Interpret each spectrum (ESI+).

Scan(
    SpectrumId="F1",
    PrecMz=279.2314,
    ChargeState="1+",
    ms2=[(55.0547, 6, "C4H7+"), (57.0704, 8, "C4H9+"), (67.0546, 65, "C5H7+"), (69.0702, 11, "C5H9+"), (79.0545, 8, "C6H7+"), (81.0701, 96, "C6H9+"), (82.0734, 7), (83.0856, 12, "C6H11+"), (93.0699, 13, "C7H9+"), (95.0855, 100, "C7H11+"), (96.0890, 6), (97.1011, 6, "C7H13+"), (107.0855, 15, "C8H11+"), (109.1012, 39, "C8H13+"), (117.0699, 5, "C9H9+"), (119.0855, 8, "C9H11+"), (121.1012, 14), (123.1167, 24, "C9H15+"), (131.0855, 7, "C10H11+"), (133.1010, 9, "C10H13+"), (135.1167, 10, "C10H15+"), (137.1324, 19, "C10H17+"), (145.1012, 7, "C11H13+"), (147.1168, 7, "C11H15+"), (149.0234, 29), (149.0960, 8, "C10H13O+"), (149.1322, 9, "C11H17+"), (151.1483, 5, "C11H19+"), (159.1168, 8), (161.1327, 5, "C12H17+"), (163.1115, 6, "C11H15O+"), (173.1324, 12), (187.1484, 5), (209.1537, 5, "C13H21O2+ (C5H10 lost)"), (261.2211, 6, "C18H29O+ (H2O lost)"), (279.2312, 30, "precursor")]
)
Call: Ion formula C18H31O2+; adduct and structure open. (p = 1.00). Elutes at 4.2 min.

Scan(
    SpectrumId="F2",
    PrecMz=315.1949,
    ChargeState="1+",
    ms2=[(81.0700, 6, "C6H9+"), (95.0855, 7, "C7H11+"), (107.0855, 5, "C8H11+"), (109.1012, 11, "C8H13+"), (121.0648, 5, "C8H9O+"), (121.1012, 3), (123.1167, 4), (133.1011, 15, "C10H13+"), (135.1168, 3), (147.0804, 100, "C10H11O+"), (148.0838, 10), (149.0599, 3), (149.0961, 6, "C10H13O+"), (151.0390, 6, "C8H7O3+"), (161.0961, 6, "C11H13O+"), (163.1118, 70, "C11H15O+"), (164.1151, 9), (171.0803, 4), (173.0962, 4, "C12H13O+"), (187.1117, 11, "C13H15O+"), (190.1223, 5), (199.1114, 3), (209.1325, 4, "C16H17+"), (213.1274, 4), (227.1432, 6, "C16H19O+ (C4H8O2 lost)"), (251.1793, 6, "C19H23+ (CH2O2 + H2O lost)"), (269.1896, 26, "C19H25O+ (CH2O2 lost)"), (270.1930, 6), (296.2296, 3), (297.1482, 4), (297.1843, 10, "C20H25O2+ (H2O lost)"), (315.1953, 33, "precursor")]
)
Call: Ion formula C20H27O3+; adduct and structure open. (p = 1.00). Elutes at 4.2 min.

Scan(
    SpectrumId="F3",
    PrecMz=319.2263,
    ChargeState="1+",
    ms2=[(67.0546, 8, "C5H7+"), (69.0702, 11, "C5H9+"), (81.0700, 21, "C6H9+"), (93.0699, 11, "C7H9+"), (95.0855, 20, "C7H11+"), (105.0698, 9, "C8H9+"), (107.0855, 15, "C8H11+"), (109.1012, 27, "C8H13+"), (121.1012, 16), (123.1167, 20, "C9H15+"), (125.0961, 9, "C8H13O+"), (131.0856, 8, "C10H11+"), (133.1011, 17, "C10H13+"), (135.1167, 11, "C10H15+"), (137.0596, 42, "C8H9O2+"), (139.1116, 10, "C9H15O+"), (147.1167, 18, "C11H15+"), (149.0961, 18, "C10H13O+"), (149.1325, 11, "C11H17+"), (151.1118, 10, "C10H15O+"), (159.1168, 10, "C12H15+"), (163.0753, 24, "C10H11O2+"), (173.1325, 11, "C13H17+"), (175.0753, 17, "C11H11O2+"), (177.0910, 100, "C11H13O2+"), (178.0944, 11), (189.0910, 10, "C12H13O2+"), (191.1065, 18, "C12H15O2+"), (193.1221, 18, "C12H17O2+"), (199.1482, 10, "C15H19+"), (255.2105, 32, "C19H27+ (CH2O2 + H2O lost)"), (272.2086, 13), (273.2207, 51, "C19H29O+ (CH2O2 lost)"), (274.2239, 11), (301.2154, 31, "C20H29O2+ (H2O lost)"), (319.2251, 56, "precursor")]
)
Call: Ion formula C20H31O3+; adduct and structure open. (p = 1.00). Elutes at 4.1 min.

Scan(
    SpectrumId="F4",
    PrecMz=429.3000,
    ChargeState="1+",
    ms2=[(67.0546, 29, "C5H7+"), (69.0702, 30, "C5H9+"), (81.0700, 79, "C6H9+"), (83.0857, 26, "C6H11+"), (93.0699, 48, "C7H9+"), (95.0855, 100, "C7H11+"), (97.1013, 30, "C7H13+"), (105.0698, 31, "C8H9+"), (107.0855, 79, "C8H11+"), (109.1012, 75, "C8H13+"), (119.0855, 56, "C9H11+"), (121.1012, 69), (123.1168, 41, "C9H15+"), (131.0857, 34, "C10H11+"), (133.1011, 61, "C10H13+"), (135.1167, 46, "C10H15+"), (145.1012, 61, "C11H13+"), (147.1167, 53, "C11H15+"), (149.1324, 31, "C11H17+"), (157.1011, 40, "C12H13+"), (159.1169, 62, "C12H15+"), (161.1327, 41, "C12H17+"), (171.1167, 39, "C13H15+"), (173.1325, 42, "C13H17+"), (187.1480, 32, "C14H19+"), (197.1326, 30, "C15H17+"), (199.1483, 33, "C15H19+"), (211.1481, 27, "C16H19+"), (213.1640, 37, "C16H21+"), (251.1792, 36, "C19H23+"), (269.1899, 26, "C19H25O+"), (389.2684, 38, "C24H37O4+ (C3H4 lost)"), (393.2782, 89, "C27H37O2+ (2 H2O lost)"), (394.2809, 28), (411.2882, 73, "C27H39O3+ (H2O lost)"), (429.3034, 30, "precursor")]
)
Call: Ion formula C27H41O4+; adduct and structure open. (p = 1.00). Elutes at 4.2 min.

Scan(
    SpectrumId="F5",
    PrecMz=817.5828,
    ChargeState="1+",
    ms2=[(81.0700, 5, "C6H9+"), (95.0855, 5, "C7H11+"), (105.0698, 5, "C8H9+"), (107.0854, 5, "C8H11+"), (119.0856, 3), (121.1011, 3), (133.1011, 5, "C10H13+"), (135.1167, 4), (145.1011, 5, "C11H13+"), (147.1167, 6, "C11H15+"), (149.1325, 3), (159.1169, 13, "C12H15+"), (161.1325, 7, "C12H17+"), (173.1325, 5, "C13H17+"), (175.1482, 3), (181.1221, 3), (185.1324, 3), (199.1480, 5, "C15H19+"), (213.1637, 6, "C16H21+"), (227.1794, 3), (241.1949, 3), (247.1692, 3), (261.1845, 3), (319.2415, 4, "C24H31+"), (337.2523, 11, "C24H33O+"), (355.2632, 100, "C24H35O2+"), (356.2664, 21), (373.2737, 51, "C24H37O3+"), (374.2769, 11), (391.2840, 6, "C24H39O4+")]
)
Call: Ion formula C48H81O10+; adduct and structure open. (p = 1.00). Elutes at 4.1 min.
Structure candidates for C24H40O5 [2M+H]+, most likely first: Muricholic acid, CC(CCC(=O)O)C1CCC2C3C(O)C(O)C4CC(O)CCC4(C)C3CCC12C, p=0.30; other, p=0.70

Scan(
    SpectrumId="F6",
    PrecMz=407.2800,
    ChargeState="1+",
    ms2=[(67.0545, 12), (81.0699, 17, "C6H9+"), (93.0699, 13, "C7H9+"), (95.0855, 19, "C7H11+"), (97.1012, 21), (105.0698, 11, "C8H9+"), (107.0854, 21, "C8H11+"), (109.1012, 31, "C8H13+"), (119.0856, 11, "C9H11+"), (121.1010, 12), (125.0960, 36), (133.1011, 12, "C10H13+"), (145.1011, 20, "C11H13+"), (147.1167, 19, "C11H15+"), (155.1066, 31), (157.1011, 12, "C12H13+"), (159.1167, 16, "C12H15+"), (161.1325, 12, "C12H17+"), (171.1015, 25), (173.1175, 46), (189.1120, 81), (197.1324, 14, "C15H17+"), (199.1479, 17, "C15H19+"), (211.1482, 11, "C16H19+"), (213.1636, 22, "C16H21+"), (243.1378, 41), (245.1536, 11, "C16H21O2+"), (307.2413, 41, "C23H31+"), (308.2450, 12), (325.2521, 40, "C23H33O+ (CH6O4 lost)"), (335.2368, 32, "C24H31O+ (H8O4 lost)"), (353.2475, 100, "C24H33O2+ (3 H2O lost)"), (354.2507, 34), (371.2577, 52, "C24H35O3+ (2 H2O lost)"), (372.2597, 16), (389.2686, 27, "C24H37O4+ (H2O lost)")]
)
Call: Formula C24H38O5, ion [M+H]+. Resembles 3-alpha-7-beta-12-keto (CC(CCC(=O)O)C1CCC2C3C(O)CC4CC(O)CCC4(C)C3CC(=O)C12C) but not peak for peak; possibly an isomer. Elutes at 4.0 min.

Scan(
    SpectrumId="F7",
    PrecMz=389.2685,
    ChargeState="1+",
    ms2=[(69.0702, 16, "C5H9+"), (81.0700, 25, "C6H9+"), (93.0698, 16, "C7H9+"), (95.0855, 32, "C7H11+"), (97.0648, 13, "C6H9O+"), (99.0440, 19, "C5H7O2+"), (105.0698, 18, "C8H9+"), (107.0855, 23, "C8H11+"), (109.1011, 18, "C8H13+"), (115.0753, 17, "C6H11O2+"), (119.0855, 23, "C9H11+"), (121.1011, 33), (133.1011, 34, "C10H13+"), (135.1167, 28, "C10H15+"), (147.1168, 63, "C11H15+"), (159.1168, 18, "C12H15+"), (161.1325, 14, "C12H17+"), (163.1119, 17, "C11H15O+"), (165.1274, 25, "C11H17O+"), (173.1324, 32, "C13H17+"), (175.1116, 15, "C12H15O+"), (177.1276, 18, "C12H17O+"), (181.1224, 22, "C11H17O2+"), (193.1221, 96, "C12H17O2+"), (195.1378, 24, "C12H19O2+"), (207.1379, 21, "C13H19O2+"), (211.1481, 13, "C16H19+"), (233.1535, 19, "C15H21O2+"), (247.1692, 13, "C16H23O2+"), (335.2365, 44, "C24H31O+ (3 H2O lost)"), (336.2394, 14), (353.2475, 94, "C24H33O2+ (2 H2O lost)"), (354.2510, 28), (371.2580, 54, "C24H35O3+ (H2O lost)"), (372.2602, 14), (389.2686, 100, "precursor")]
)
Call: Likely formula C24H36O4 ([M+H]+, ion C24H37O4+). (p = 0.71). Elutes at 4.3 min.
Structure candidates for C24H36O4 [M+H]+, most likely first: 3beta-Hydroxy-11-oxo-5beta-chol-8-en-24-oic Acid, CC(CCC(=O)O)C1CCC2C3=C(C(=O)CC21C)C1(C)CCC(O)CC1CC3, p=0.18; 3beta-Hydroxy-7-oxochol-5-en-24-oic Acid, CC(CCC(=O)O)C1CCC2C3C(=O)C=C4CC(O)CCC4(C)C3CCC12C, p=0.09; 3,6-Diketocholanic acid, CC(CCC(=O)O)C1CCC2C3CC(=O)C4CC(=O)CCC4(C)C3CCC12C, p=0.04; other, p=0.69

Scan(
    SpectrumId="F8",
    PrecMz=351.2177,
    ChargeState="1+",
    ms2=[(81.0700, 23, "C6H9+"), (95.0855, 35, "C7H11+"), (107.0854, 21, "C8H11+"), (109.1012, 28, "C8H13+"), (131.0854, 19, "C10H11+"), (133.1010, 23, "C10H13+"), (145.1012, 20, "C11H13+"), (147.1167, 27, "C11H15+"), (157.1010, 22, "C12H13+"), (159.1169, 21, "C12H15+"), (171.1166, 31, "C13H15+"), (173.1323, 35, "C13H17+"), (179.0702, 85, "C10H11O3+"), (197.1326, 18), (199.1479, 31, "C15H19+"), (217.1587, 20, "C15H21O+"), (219.1378, 19, "C14H19O2+"), (225.1642, 33, "C17H21+"), (251.1792, 26, "C19H23+"), (253.1947, 45, "C19H25+ (CH6O5 lost)"), (259.2048, 37, "C18H27O+ (C2H4O4 lost)"), (269.1895, 100, "C19H25O+ (CH6O4 lost)"), (270.1929, 28), (271.2052, 22, "C19H27O+ (CH4O4 lost)"), (287.1636, 20, "C18H23O3+ (C2H8O2 lost)"), (287.1996, 69, "C19H27O2+ (CH2O2 + H2O lost)"), (297.2200, 21), (299.1994, 27), (305.2094, 30, "C19H29O3+ (CH2O2 lost)"), (315.1576, 29), (315.1947, 58, "C20H27O3+ (2 H2O lost)"), (315.2315, 24), (317.2102, 23), (333.1685, 31), (333.2051, 27, "C20H29O4+ (H2O lost)"), (351.2144, 60, "precursor")]
)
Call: Likely formula C20H30O5 ([M+H]+, ion C20H31O5+). (p = 0.82). Elutes at 4.0 min.
Structure candidates for C20H30O5 [M+H]+, most likely first: CC1C(=O)C23CC(O)C4C(C)(C(=O)O)CCCC4(C)C2(O)CCC1C3, p=0.18; CC(C)C1(OO)C=C2C(=O)CC3C(C)(C(=O)O)CCCC3(C)C2CC1, p=0.04; other, p=0.78

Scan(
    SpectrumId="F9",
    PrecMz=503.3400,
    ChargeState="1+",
    ms2=[(67.0547, 18, "C5H7+"), (69.0702, 22, "C5H9+"), (81.0700, 44, "C6H9+"), (83.0858, 13, "C6H11+"), (93.0699, 26, "C7H9+"), (95.0856, 46, "C7H11+"), (97.0650, 16, "C6H9O+"), (105.0699, 21, "C8H9+"), (107.0856, 43, "C8H11+"), (109.1012, 52, "C8H13+"), (111.0804, 14, "C7H11O+"), (119.0855, 29, "C9H11+"), (121.1012, 42), (123.0806, 17, "C8H11O+"), (123.1168, 22, "C9H15+"), (125.0960, 14, "C8H13O+"), (133.1012, 25, "C10H13+"), (135.0806, 14, "C9H11O+"), (135.1168, 21, "C10H15+"), (137.0959, 13, "C9H13O+"), (140.0681, 15), (145.1012, 30, "C11H13+"), (147.1166, 22, "C11H15+"), (149.0961, 22, "C10H13O+"), (149.1325, 18, "C11H17+"), (157.0851, 23, "C8H13O3+"), (159.1171, 25, "C12H15+"), (161.1331, 15, "C12H17+"), (165.0911, 15, "C10H13O2+"), (173.1319, 22, "C13H17+"), (175.1480, 13, "C13H19+"), (185.1327, 15, "C14H17+"), (255.1858, 29), (440.3147, 26, "C25H44O6+•"), (447.3472, 16, "C28H47O4+ (C2O2 lost)"), (503.3399, 100, "precursor")]
)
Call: Ion formula C30H47O6+; adduct and structure open. (p = 0.99). Elutes at 4.3 min.

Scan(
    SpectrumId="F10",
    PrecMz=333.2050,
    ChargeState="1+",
    ms2=[(69.0702, 6, "C5H9+"), (81.0700, 15, "C6H9+"), (93.0699, 6, "C7H9+"), (95.0855, 13, "C7H11+"), (105.0698, 5, "C8H9+"), (107.0855, 9, "C8H11+"), (109.1012, 10, "C8H13+"), (121.1011, 8), (123.1168, 6, "C9H15+"), (133.1012, 6, "C10H13+"), (135.0804, 8, "C9H11O+"), (135.1167, 7, "C10H15+"), (145.1012, 5, "C11H13+"), (147.1167, 7, "C11H15+"), (149.0961, 7, "C10H13O+"), (151.0754, 82, "C9H11O2+"), (152.0787, 8), (159.1169, 5, "C12H15+"), (163.0755, 7, "C10H11O2+"), (163.1118, 5, "C11H15O+"), (165.0910, 7, "C10H13O2+"), (177.0910, 24, "C11H13O2+"), (189.0910, 18, "C12H13O2+"), (191.1065, 100, "C12H15O2+"), (192.1099, 12), (203.1066, 9, "C13H15O2+"), (205.1224, 14, "C13H17O2+"), (213.1275, 5, "C15H17O+"), (251.1792, 6, "C19H23+ (CH6O4 lost)"), (269.1896, 17, "C19H25O+ (CH2O2 + H2O lost)"), (279.2319, 6), (287.1999, 14, "C19H27O2+ (CH2O2 lost)"), (297.1841, 9, "C20H25O2+ (2 H2O lost)"), (315.1955, 31, "C20H27O3+ (H2O lost)"), (316.1985, 8), (333.2053, 32, "precursor")]
)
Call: Ion formula C20H29O4+; adduct and structure open. (p = 1.00). Elutes at 4.4 min.

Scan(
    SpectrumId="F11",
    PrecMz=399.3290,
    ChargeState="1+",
    ms2=[(67.0546, 24, "C5H7+"), (69.0702, 39, "C5H9+"), (81.0700, 100, "C6H9+"), (83.0856, 27, "C6H11+"), (93.0699, 51, "C7H9+"), (95.0856, 98, "C7H11+"), (105.0700, 33, "C8H9+"), (107.0855, 65, "C8H11+"), (109.1012, 85, "C8H13+"), (119.0855, 46, "C9H11+"), (121.1012, 52), (123.1167, 36, "C9H15+"), (131.0854, 27, "C10H11+"), (133.1011, 58, "C10H13+"), (135.1167, 50, "C10H15+"), (145.1012, 66, "C11H13+"), (147.1167, 58, "C11H15+"), (149.1324, 34, "C11H17+"), (157.1010, 24, "C12H13+"), (159.1169, 59, "C12H15+"), (161.1324, 51, "C12H17+"), (163.1484, 23, "C12H19+"), (171.1167, 24, "C13H15+"), (173.1326, 38, "C13H17+"), (175.1480, 30, "C13H19+"), (187.1481, 27, "C14H19+"), (199.1479, 26, "C15H19+"), (201.1633, 31, "C15H21+"), (213.1639, 30, "C16H21+"), (253.1948, 24, "C19H25+"), (255.2103, 25, "C19H27+"), (357.2787, 58, "C24H37O2+ (C3H6 lost)"), (363.3042, 29, "C27H39+ (2 H2O lost)"), (381.3170, 84, "C27H41O+ (H2O lost)"), (382.3205, 30), (399.3281, 89, "precursor")]
)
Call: Tentative composition C27H43O2+. (p = 0.80). Elutes at 4.4 min.

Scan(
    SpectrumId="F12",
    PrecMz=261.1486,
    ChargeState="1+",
    ms2=[(55.0547, 9, "C4H7+"), (79.0544, 4, "C6H7+"), (81.0700, 3), (83.0492, 3), (99.0440, 21, "C5H7O2+"), (101.0598, 3), (119.0854, 3), (133.1010, 6, "C10H13+"), (135.0802, 6, "C9H11O+"), (145.1011, 3), (147.0804, 9, "C10H11O+"), (149.0960, 8, "C10H13O+"), (159.0804, 3), (159.1168, 5, "C12H15+"), (161.0960, 11, "C11H13O+"), (163.0753, 38, "C10H11O2+ (C6H10O lost)"), (164.0788, 4), (173.0961, 15, "C12H13O+ (C4H8O2 lost)"), (173.1323, 8, "C13H17+ (C3H4O3 lost)"), (174.1036, 7), (187.1116, 19, "C13H15O+ (C3H6O2 lost)"), (187.1478, 5, "C14H19+ (C2H2O3 lost)"), (200.1191, 4), (201.1272, 34, "C14H17O+ (C2H4O2 lost)"), (202.1307, 6), (215.1432, 100, "C15H19O+ (CH2O2 lost)"), (215.1789, 8), (216.1465, 18), (225.1276, 9, "C16H17O+ (2 H2O lost)"), (243.1378, 96, "C16H19O2+ (H2O lost)"), (244.1411, 18), (261.1482, 24, "precursor")]
)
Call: Ion formula C16H21O3+; adduct and structure open. (p = 0.99). Elutes at 3.9 min.

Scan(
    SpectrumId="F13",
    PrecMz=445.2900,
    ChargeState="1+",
    ms2=[(55.0547, 32, "C4H7+"), (67.0546, 31, "C5H7+"), (69.0702, 47, "C5H9+"), (75.0265, 52), (81.0700, 85, "C6H9+"), (83.0857, 31, "C6H11+"), (93.0699, 66, "C7H9+"), (95.0855, 95, "C7H11+"), (97.1012, 55, "C7H13+"), (105.0699, 42, "C8H9+"), (107.0855, 76, "C8H11+"), (109.1012, 100, "C8H13+"), (119.0854, 54, "C9H11+"), (121.1011, 61), (123.1168, 35, "C9H15+"), (125.0960, 32, "C8H13O+"), (131.0853, 35, "C10H11+"), (133.1011, 60, "C10H13+"), (135.0805, 32, "C9H11O+"), (135.1166, 50, "C10H15+"), (145.1012, 74, "C11H13+"), (147.1168, 56, "C11H15+"), (149.1323, 41, "C11H17+"), (157.1013, 33, "C12H13+"), (159.1168, 86, "C12H15+"), (161.1325, 46, "C12H17+"), (173.0960, 40, "C12H13O+"), (173.1322, 42, "C13H17+"), (201.1273, 32, "C14H17O+"), (283.1685, 31, "C17H24NaO2+"), (285.1841, 41, "C17H26NaO2+"), (381.2787, 33, "C24H38NaO2+ (CH2O2 + H2O lost)"), (391.2611, 40), (409.2702, 66), (427.2818, 86, "C25H40NaO4+ (H2O lost)"), (428.2859, 40)]
)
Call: Level 4: C25H42O5 | [M+Na]+. Elutes at 4.1 min.

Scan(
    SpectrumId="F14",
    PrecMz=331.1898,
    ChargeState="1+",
    ms2=[(81.0699, 3), (107.0855, 6, "C8H11+"), (133.0647, 11, "C9H9O+"), (143.0854, 3), (145.0647, 15, "C10H9O+"), (145.1010, 3), (157.1013, 6, "C12H13+"), (159.0804, 62, "C11H11O+"), (160.0838, 7), (161.0961, 4, "C11H13O+"), (163.0753, 6, "C10H11O2+"), (171.1167, 6, "C13H15+"), (185.0959, 10, "C13H13O+"), (187.1116, 3), (195.1165, 3), (203.1065, 58, "C13H15O2+"), (204.1101, 9), (211.1116, 4, "C15H15O+"), (215.1066, 4), (225.1273, 5, "C16H17O+"), (239.1428, 14, "C17H19O+ (C3H8O3 lost)"), (251.1791, 8, "C19H23+ (CH4O4 lost)"), (256.2137, 4), (267.1738, 32, "C19H23O+ (CH2O2 + H2O lost)"), (268.1773, 7), (269.1896, 21, "C19H25O+ (CH2O3 lost)"), (285.1477, 28, "C18H21O3+ (C2H6O lost)"), (285.1836, 6, "C19H25O2+ (CH2O2 lost)"), (286.1511, 5), (297.1844, 4), (313.1790, 100, "C20H25O3+ (H2O lost)"), (314.1824, 24), (315.1950, 11), (331.1898, 83, "precursor")]
)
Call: Ion formula C20H27O4+; adduct and structure open. Likely class: Prenol lipids. (p = 1.00). Elutes at 4.0 min.

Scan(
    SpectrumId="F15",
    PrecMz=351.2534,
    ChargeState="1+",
    ms2=[(81.0700, 9, "C6H9+"), (93.0699, 6, "C7H9+"), (95.0855, 8, "C7H11+"), (105.0699, 9, "C8H9+"), (107.0855, 12, "C8H11+"), (109.1012, 8, "C8H13+"), (119.0855, 6, "C9H11+"), (121.1011, 6), (131.0855, 6, "C10H11+"), (133.1011, 6, "C10H13+"), (135.1168, 4, "C10H15+"), (145.1011, 6, "C11H13+"), (147.1167, 19, "C11H15+"), (149.0961, 9, "C10H13O+"), (149.1324, 4, "C11H17+"), (157.1011, 5, "C12H13+"), (159.1169, 8, "C12H15+"), (161.1325, 6, "C12H17+"), (171.1166, 6, "C13H15+"), (173.1324, 9, "C13H17+"), (175.1117, 14, "C12H15O+"), (215.1430, 4), (217.1227, 5), (253.1947, 14, "C19H25+ (C2H10O4 lost)"), (255.2105, 11, "C19H27+ (C2H8O4 lost)"), (269.1894, 5, "C19H25O+ (C2H10O3 lost)"), (271.2051, 17, "C19H27O+ (C2H8O3 lost)"), (279.2101, 10, "C21H27+ (H8O4 lost)"), (287.1999, 7, "C19H27O2+ (C2H8O2 lost)"), (297.2205, 29, "C21H29O+ (3 H2O lost)"), (298.2239, 7), (315.2314, 100, "C21H31O2+ (2 H2O lost)"), (316.2346, 25), (333.2050, 6), (333.2422, 12, "C21H33O3+ (H2O lost)"), (351.2530, 20, "precursor")]
)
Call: Likely formula C21H34O4 ([M+H]+, ion C21H35O4+). (p = 0.96). Elutes at 4.2 min.
Structure candidates for C21H34O4 [M+H]+, most likely first: Pregnanetriolone, CC(O)C1(O)CCC2C3CCC4CC(O)CCC4(C)C3C(=O)CC21C, p=0.24; Tetrahydrocorticosterone, CC12CC(O)C3C(CCC4CC(O)CCC43C)C1CCC2C(=O)CO, p=0.22; CC(O)C1C(O)CC2C3CCC4CC(O)CCC4(C)C3C(=O)CC21C, p=0.05; CC(=O)C1CCC2C3CCC4CC(O)CCC4(C)C3C(O)C(O)C12C, p=0.04; other, p=0.45

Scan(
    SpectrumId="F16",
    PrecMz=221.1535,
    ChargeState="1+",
    ms2=[(58.0656, 6), (67.0546, 23, "C5H7+"), (69.0701, 6, "C5H9+"), (79.0544, 23, "C6H7+"), (81.0700, 23, "C6H9+"), (83.0856, 6, "C6H11+"), (85.0649, 8, "C5H9O+"), (91.0542, 24, "C7H7+"), (93.0699, 100, "C7H9+"), (94.0732, 7), (95.0855, 21, "C7H11+"), (97.0649, 8, "C6H9O+"), (99.0804, 7, "C6H11O+"), (105.0699, 17, "C8H9+"), (107.0855, 29, "C8H11+"), (109.1011, 6, "C8H13+"), (111.0804, 6, "C7H11O+"), (117.0697, 6, "C9H9+"), (119.0492, 8, "C8H7O+"), (119.0855, 35, "C9H11+"), (121.1010, 15), (123.0804, 18, "C8H11O+ (C6H10O lost)"), (133.1010, 12, "C10H13+ (C4H8O2 lost)"), (137.0960, 15, "C9H13O+ (C5H8O lost)"), (143.0856, 10, "C11H11+ (C3H10O2 lost)"), (147.1168, 8, "C11H15+ (C3H6O2 lost)"), (159.1169, 10, "C12H15+ (C2H6O2 lost)"), (161.1325, 49, "C12H17+ (C2H4O2 lost)"), (162.1359, 7), (163.0391, 7), (175.1480, 33, "C13H19+ (CH2O2 lost)"), (178.1223, 7), (185.1324, 29, "C14H17+ (2 H2O lost)"), (203.1431, 45, "C14H19O+ (H2O lost)"), (204.1466, 8), (221.1537, 72, "precursor")]
)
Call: Ion formula C14H21O2+; adduct and structure open. (p = 1.00). Elutes at 4.3 min.

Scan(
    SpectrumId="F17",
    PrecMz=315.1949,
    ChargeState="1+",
    ms2=[(81.0700, 5, "C6H9+"), (95.0855, 6, "C7H11+"), (157.1012, 3), (175.1117, 10, "C12H15O+"), (181.1010, 3), (183.1167, 3), (189.1273, 6, "C13H17O+"), (195.1167, 26, "C15H15+"), (196.1201, 4), (209.1325, 5, "C16H17+"), (213.1273, 7, "C15H17O+"), (223.1482, 4, "C17H19+ (C3H8O3 lost)"), (251.1792, 54, "C19H23+ (CH2O2 + H2O lost)"), (252.1826, 13), (269.1896, 100, "C19H25O+ (CH2O2 lost)"), (270.1929, 22), (279.1738, 4, "C20H23O+ (2 H2O lost)"), (297.1841, 11, "C20H25O2+ (H2O lost)"), (315.1950, 16, "precursor")]
)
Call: Ion formula C20H27O3+; adduct and structure open. (p = 1.00). Elutes at 4.0 min.

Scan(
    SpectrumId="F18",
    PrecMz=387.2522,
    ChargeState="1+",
    ms2=[(67.0546, 5, "C5H7+"), (69.0702, 5), (81.0701, 16, "C6H9+"), (93.0699, 9, "C7H9+"), (95.0855, 18, "C7H11+"), (105.0700, 7, "C8H9+"), (107.0855, 10, "C8H11+"), (109.1012, 10, "C8H13+"), (119.0855, 11, "C9H11+"), (121.0647, 6, "C8H9O+"), (121.1012, 10), (131.0855, 5, "C10H11+"), (133.1011, 12, "C10H13+"), (135.1167, 7, "C10H15+"), (145.1013, 9, "C11H13+"), (147.1168, 11, "C11H15+"), (149.0962, 8, "C10H13O+"), (157.1013, 8, "C12H13+"), (159.1170, 10, "C12H15+"), (161.0959, 6, "C11H13O+"), (161.1326, 6, "C12H17+"), (171.1165, 5), (173.0961, 17, "C12H13O+"), (173.1324, 7, "C13H17+"), (175.1118, 19, "C12H15O+"), (187.1119, 6, "C13H15O+"), (191.1067, 6, "C12H15O2+"), (201.1272, 7, "C14H17O+"), (227.1435, 6, "C16H19O+"), (275.2001, 6), (287.1997, 6), (351.2323, 21, "C24H31O2+ (2 H2O lost)"), (369.2424, 100, "C24H33O3+ (H2O lost)"), (370.2458, 30), (371.2251, 5), (387.2532, 52, "precursor")]
)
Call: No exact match. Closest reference: Muricholic acid, CC(CCC(=O)O)C1CCC2C3C(O)C(O)C4CC(O)CCC4(C)C3CCC12C ([M+H-2H2O]+ 373.2737), shifted by +13.9793 (+O -H2). (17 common, 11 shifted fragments) That gives C24H35O4+. The link is tentative. Elutes at 4.1 min.

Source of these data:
Source: Rattus norvegicus
MS platform: Q Exactive
Material: feces
Project: ONR RatStudy
Repository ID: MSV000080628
